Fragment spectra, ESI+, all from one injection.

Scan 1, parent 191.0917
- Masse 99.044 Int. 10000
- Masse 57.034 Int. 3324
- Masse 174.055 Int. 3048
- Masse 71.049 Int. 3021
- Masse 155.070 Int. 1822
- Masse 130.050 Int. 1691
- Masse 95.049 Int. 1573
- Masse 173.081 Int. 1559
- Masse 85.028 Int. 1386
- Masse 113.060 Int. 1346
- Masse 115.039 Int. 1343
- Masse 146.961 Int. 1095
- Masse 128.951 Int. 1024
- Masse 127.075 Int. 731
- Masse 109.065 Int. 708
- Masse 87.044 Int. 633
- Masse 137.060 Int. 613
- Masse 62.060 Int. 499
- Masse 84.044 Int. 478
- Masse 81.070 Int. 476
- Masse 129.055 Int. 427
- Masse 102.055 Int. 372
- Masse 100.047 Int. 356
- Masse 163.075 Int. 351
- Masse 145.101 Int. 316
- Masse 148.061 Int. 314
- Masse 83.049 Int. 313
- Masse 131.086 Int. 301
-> Ion formula C8H15O5+; adduct and structure open. Confidence 1.00. RT 23 s.
Assigned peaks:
- 173.081 C8H13O4+ loss of H2O
- 155.070 C8H11O3+ loss of 2 H2O
- 137.060 C8H9O2+ loss of 3 H2O
- 129.055 C6H9O3+ loss of C2H6O2
- 127.075 C7H11O2+ loss of CH2O2 + H2O
- 115.039 C5H7O3+ loss of C3H8O2
- 113.060 C6H9O2+ loss of C2H6O3
- 109.065 C7H9O+ loss of CH6O4
- 99.044 C5H7O2+ loss of C3H8O3
- 95.049 C6H7O+ loss of C2H8O4
- 87.044 C4H7O2+ loss of C4H8O3
- 85.028 C4H5O2+ loss of C4H10O3
- 81.070 C6H9+ loss of C2H6O5
- 71.049 C4H7O+ loss of C4H8O4
- 57.034 C3H5O+ loss of C5H10O4

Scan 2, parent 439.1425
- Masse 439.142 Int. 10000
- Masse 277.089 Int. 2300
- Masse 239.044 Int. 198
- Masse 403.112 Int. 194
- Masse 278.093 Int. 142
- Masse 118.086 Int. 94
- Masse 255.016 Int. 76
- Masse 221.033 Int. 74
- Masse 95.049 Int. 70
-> C15H28NaO13+; most likely C15H28O13 as [M+Na]+. No structure assigned. Class: Glycerolipids. Confidence 0.98. RT 18 s.
Chance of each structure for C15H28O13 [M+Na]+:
- OCC(O)COC1OC(CO)C(OC2OC(CO)C(O)C(O)C2O)C(O)C1O: 7%
- OCC(O)COC1OC(COC2OC(CO)C(O)C(O)C2O)C(O)C(O)C1O: 4%
- 2-(D-glucopyranosyloxy)-3-hydroxypropyl D-galactopyranoside, OCC(COC1OC(CO)C(O)C(O)C1O)OC1OC(CO)C(O)C(O)C1O: 4%
- OCC1OC(OCC(O)COC2OC(CO)C(O)C(O)C2O)C(O)C(O)C1O: 4%
- not listed: 81%
Assigned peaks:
- 439.142 C15H28NaO13+ (precursor)
- 277.089 C9H18NaO8+ loss of C6H10O5

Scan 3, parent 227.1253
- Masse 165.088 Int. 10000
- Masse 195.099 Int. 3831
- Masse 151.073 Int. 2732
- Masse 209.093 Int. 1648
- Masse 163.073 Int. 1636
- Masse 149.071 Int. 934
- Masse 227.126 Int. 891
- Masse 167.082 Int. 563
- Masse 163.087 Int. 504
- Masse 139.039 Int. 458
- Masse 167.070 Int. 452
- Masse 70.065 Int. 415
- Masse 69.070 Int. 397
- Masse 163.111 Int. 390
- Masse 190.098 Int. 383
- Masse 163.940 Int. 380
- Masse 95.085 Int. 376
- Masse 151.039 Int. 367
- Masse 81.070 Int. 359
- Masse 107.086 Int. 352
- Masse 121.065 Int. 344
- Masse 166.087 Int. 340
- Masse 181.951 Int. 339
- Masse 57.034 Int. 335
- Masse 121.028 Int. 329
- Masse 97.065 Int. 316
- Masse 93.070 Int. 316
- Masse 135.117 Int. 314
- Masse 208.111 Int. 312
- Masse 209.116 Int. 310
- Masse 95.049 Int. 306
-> Ion formula C10H20NaO4+; adduct and structure open. Another ion of the same compound would help confirm this. Confidence 0.95. RT 37 s.
Assigned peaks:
- 227.126 C10H20NaO4+ (precursor)
- 195.099 C9H16NaO3+ loss of CH4O
- 165.088 C8H14NaO2+ loss of C2H6O2
- 151.073 C7H12NaO2+ loss of C3H8O2

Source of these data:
Source: Alternaria
MS platform: Q Exactive
This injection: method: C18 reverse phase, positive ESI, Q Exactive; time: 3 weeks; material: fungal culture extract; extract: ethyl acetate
Title: Chemical and Genetic Fungal Diversity
Keywords: LCMS, ALTERNARIA
